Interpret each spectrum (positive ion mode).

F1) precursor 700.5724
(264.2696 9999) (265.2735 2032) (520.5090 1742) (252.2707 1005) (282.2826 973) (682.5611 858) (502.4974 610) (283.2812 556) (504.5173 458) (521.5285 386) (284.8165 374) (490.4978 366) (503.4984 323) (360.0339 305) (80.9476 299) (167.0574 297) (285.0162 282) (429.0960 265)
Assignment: HexCer 18:1;O2/16:0, C40H77NO8, [M+H]+; hexosylceramide by its class-specific fragments. Retention time: 10.4 min.
Annotated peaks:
- 682.5611 = C40H76NO7+ loss of H2O
- 520.5090 = C34H66NO2+
- 504.5173 = C34H66NO+
- 502.4974 = C34H64NO+
- 264.2696 = C18H34N+

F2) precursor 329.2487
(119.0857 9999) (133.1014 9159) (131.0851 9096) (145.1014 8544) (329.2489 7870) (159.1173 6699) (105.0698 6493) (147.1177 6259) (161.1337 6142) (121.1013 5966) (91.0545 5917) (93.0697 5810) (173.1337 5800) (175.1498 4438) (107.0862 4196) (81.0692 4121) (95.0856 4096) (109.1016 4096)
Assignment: Ion formula C22H33O2+; adduct and structure open. (p = 1.00). Retention time: 8.4 min.
Annotated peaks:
- 329.2489 = C22H33O2+ precursor
- 173.1337 = C13H17+
- 161.1337 = C12H17+
- 159.1173 = C12H15+
- 147.1177 = C11H15+
- 145.1014 = C11H13+
- 133.1014 = C10H13+
- 131.0851 = C10H11+
- 121.1013 = C9H13+
- 119.0857 = C9H11+
- 109.1016 = C8H13+
- 107.0862 = C8H11+
- 105.0698 = C8H9+
- 95.0856 = C7H11+
- 93.0697 = C7H9+
- 91.0545 = C7H7+
- 81.0692 = C6H9+

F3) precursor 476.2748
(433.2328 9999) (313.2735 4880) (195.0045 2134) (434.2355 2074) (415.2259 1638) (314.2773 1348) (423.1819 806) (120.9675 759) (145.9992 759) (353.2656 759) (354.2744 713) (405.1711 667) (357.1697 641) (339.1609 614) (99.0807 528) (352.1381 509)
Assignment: C21H44NO7P, [M+Na]+: LPE 16:0 or an isomer (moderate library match). Branching and the place of the chain on the backbone are not determined. Belongs to lysophosphatidylethanolamine. Retention time: 7.0 min.
Annotated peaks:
- 433.2328 = C19H39NaO7P+ loss of C2H5N
- 353.2656 = C19H38NaO4+
- 313.2735 = C19H37O3+

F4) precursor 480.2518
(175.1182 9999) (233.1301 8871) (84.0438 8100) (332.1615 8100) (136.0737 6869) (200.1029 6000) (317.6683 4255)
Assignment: No confident match or formula. Retention time: 3.7 min.

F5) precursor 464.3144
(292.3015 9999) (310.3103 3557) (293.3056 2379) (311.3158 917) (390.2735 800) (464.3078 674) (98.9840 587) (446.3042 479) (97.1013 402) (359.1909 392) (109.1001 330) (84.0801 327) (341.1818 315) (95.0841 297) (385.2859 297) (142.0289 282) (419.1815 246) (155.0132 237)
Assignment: Likely formula C23H46NO6P ([M+H]+, ion C23H47NO6P+). (p = 0.98). Retention time: 7.3 min.
Annotated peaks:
- 446.3042 = C23H45NO5P+ loss of H2O
- 310.3103 = C20H40NO+
- 292.3015 = C20H38N+
- 98.9840 = H4O4P+
- 97.1013 = C7H13+
Candidates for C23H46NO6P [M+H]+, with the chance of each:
- CCCCCC=CCC=CCCCCCCCCNCCOP(=O)(O)OCC(O)CO (in silico), p=0.14
- none of these, p=0.86

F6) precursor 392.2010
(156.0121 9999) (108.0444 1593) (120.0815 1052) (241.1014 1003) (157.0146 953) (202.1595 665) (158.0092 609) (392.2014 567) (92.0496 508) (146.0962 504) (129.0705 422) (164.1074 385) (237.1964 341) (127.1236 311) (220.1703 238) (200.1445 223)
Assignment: Likely formula C20H29N3O3S ([M+H]+, ion C20H30N3O3S+). Class: Benzene and substituted derivatives. (p = 0.99). Retention time: 4.6 min.
Annotated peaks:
- 392.2014 = C20H30N3O3S+ precursor
- 241.1014 = C11H17N2O2S+
- 202.1595 = C14H20N+
- 156.0121 = C6H6NO2S+
- 146.0962 = C10H12N+
- 129.0705 = C10H9+
- 120.0815 = C8H10N+
- 108.0444 = C6H6NO+
- 92.0496 = C6H6N+
Candidates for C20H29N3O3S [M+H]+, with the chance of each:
- CC(C)CN(CC(O)C(N)Cc1ccccc1)S(=O)(=O)c1ccc(N)cc1, p=0.56
- none of these, p=0.44

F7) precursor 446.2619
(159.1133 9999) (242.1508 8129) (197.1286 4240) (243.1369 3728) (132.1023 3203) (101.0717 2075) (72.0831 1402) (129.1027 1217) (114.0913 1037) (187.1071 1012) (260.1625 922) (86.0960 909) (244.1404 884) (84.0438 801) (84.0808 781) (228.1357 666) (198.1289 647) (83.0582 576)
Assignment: Likely formula C19H35N5O7 ([M+H]+, ion C19H36N5O7+). Class: Carboxylic acids and derivatives. (p = 0.99). Retention time: 3.4 min.
Annotated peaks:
- 243.1369 = C14H17N3O+•
- 242.1508 = C11H20N3O3+
- 198.1289 = C14H16N+
- 197.1286 = C10H17N2O2+
- 187.1071 = C8H15N2O3+
- 159.1133 = C7H15N2O2+
- 132.1023 = C6H14NO2+
- 129.1027 = C6H13N2O+
- 114.0913 = C6H12NO+
- 101.0717 = C4H9N2O+
- 86.0960 = C5H12N+
- 84.0808 = C5H10N+
- 84.0438 = C4H6NO+
Candidates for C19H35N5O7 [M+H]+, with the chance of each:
- CC(C)CC(NC(=O)C(CCC(N)=O)NC(=O)C(NC(=O)C(N)CO)C(C)C)C(=O)O (in silico), p=0.11
- none of these, p=0.89

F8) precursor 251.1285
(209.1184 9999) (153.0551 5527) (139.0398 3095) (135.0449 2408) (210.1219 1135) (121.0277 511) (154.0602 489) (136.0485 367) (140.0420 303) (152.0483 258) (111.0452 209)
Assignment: Likely formula C14H18O4 ([M+H]+, ion C14H19O4+). (p = 0.79). Retention time: 6.0 min.
Annotated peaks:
- 209.1184 = C12H17O3+ loss of C2H2O
- 153.0551 = C8H9O3+ loss of C6H10O
- 139.0398 = C7H7O3+
- 135.0449 = C8H7O2+
- 121.0277 = C7H5O2+

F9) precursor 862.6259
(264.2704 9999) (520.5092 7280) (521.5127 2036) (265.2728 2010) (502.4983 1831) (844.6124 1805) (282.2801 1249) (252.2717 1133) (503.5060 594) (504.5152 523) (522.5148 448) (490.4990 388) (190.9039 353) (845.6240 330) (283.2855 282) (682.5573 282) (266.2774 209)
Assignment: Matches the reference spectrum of Hex2Cer 18:1;O2/16:0: C46H87NO13, ion [M+H]+. Double-bond positions are not determined. Compound class: dihexosylceramide. Retention time: 10.0 min.
Annotated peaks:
- 844.6124 = C46H86NO12+ loss of H2O
- 520.5092 = C34H66NO2+
- 504.5152 = C34H66NO+
- 502.4983 = C34H64NO+
- 490.4990 = C33H64NO+
- 282.2801 = C18H36NO+
- 264.2704 = C18H34N+

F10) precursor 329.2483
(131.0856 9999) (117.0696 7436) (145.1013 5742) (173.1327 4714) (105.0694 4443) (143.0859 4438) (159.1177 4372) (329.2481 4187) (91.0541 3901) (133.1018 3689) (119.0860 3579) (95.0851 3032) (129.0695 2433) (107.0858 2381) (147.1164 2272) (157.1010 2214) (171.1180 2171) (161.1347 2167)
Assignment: C22H32O2, [M+H]+: FA 22:6 or an isomer (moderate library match). Double-bond position and branching are not determined. Belongs to fatty acid. Retention time: 7.4 min.
Annotated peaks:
- 329.2481 = C22H33O2+ precursor
- 173.1327 = C13H17+
- 171.1180 = C13H15+
- 159.1177 = C12H15+
- 157.1010 = C12H13+
- 147.1164 = C11H15+
- 145.1013 = C11H13+
- 143.0859 = C11H11+
- 133.1018 = C10H13+
- 131.0856 = C10H11+
- 129.0695 = C10H9+
- 119.0860 = C9H11+
- 117.0696 = C9H9+
- 107.0858 = C8H11+
- 105.0694 = C8H9+
- 95.0851 = C7H11+
- 91.0541 = C7H7+

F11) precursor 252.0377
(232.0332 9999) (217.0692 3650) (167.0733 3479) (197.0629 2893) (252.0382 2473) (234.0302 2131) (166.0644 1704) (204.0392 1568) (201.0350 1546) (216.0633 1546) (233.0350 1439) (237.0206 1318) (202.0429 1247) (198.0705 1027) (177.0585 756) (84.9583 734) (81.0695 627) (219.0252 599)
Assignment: Likely formula C13H8ClF2N ([M+H]+, ion C13H9ClF2N+). (p = 0.96). Retention time: 6.6 min.
Annotated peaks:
- 252.0382 = C13H9ClF2N+ precursor
- 232.0332 = C13H8ClFN+ loss of HF
- 217.0692 = C13H9F2N+•
- 216.0633 = C13H8F2N+ loss of HCl
- 202.0429 = C12H9ClN+ loss of CF2
- 201.0350 = C12H8ClN+•
- 167.0733 = C12H9N+•
Candidates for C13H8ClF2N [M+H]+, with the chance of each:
- FC(F)n1c2ccccc2c2cc(Cl)ccc21 (in silico), p=0.16
- FC(F)n1c2ccccc2c2ccc(Cl)cc21 (in silico), p=0.03
- none of these, p=0.81

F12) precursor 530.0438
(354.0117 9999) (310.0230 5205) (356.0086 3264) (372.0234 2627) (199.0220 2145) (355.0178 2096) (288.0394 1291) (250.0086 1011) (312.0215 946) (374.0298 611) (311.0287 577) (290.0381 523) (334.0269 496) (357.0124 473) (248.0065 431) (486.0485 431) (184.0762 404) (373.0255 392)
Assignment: Likely formula C20H17ClF3NO9 ([M+Na]+, ion C20H17ClF3NNaO9+). (p = 0.91). Retention time: 5.4 min.
Annotated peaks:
- 354.0117 = C14H9ClF3NNaO3+
Candidates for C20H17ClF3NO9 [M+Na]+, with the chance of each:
- O=C1Nc2c(OC3OC(C(=O)O)C(O)C(O)C3O)cc(Cl)cc2C(C#CC2CC2)(C(F)(F)F)O1, p=0.27
- O=C(OC1OC(C(=O)O)C(O)C(O)C1O)c1ccccc1Nc1ccc(O)c(Cl)c1C(F)(F)F (in silico), p=0.03
- none of these, p=0.70

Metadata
Organism or sample type: Homo sapiens
Mass spectrometer: maXis
Study design: Human plasma from a cohort with HIV, AIDS and depression, plus healthy participants, was profiled to test a low-biomass untargeted metabolomics protocol. Groups are defined by health status, and extraction blanks are included.
Method: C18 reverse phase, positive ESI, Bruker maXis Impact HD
Material: blood plasma
Extract: ethanol-water (9:1)
Clinical group: AIDS
Project: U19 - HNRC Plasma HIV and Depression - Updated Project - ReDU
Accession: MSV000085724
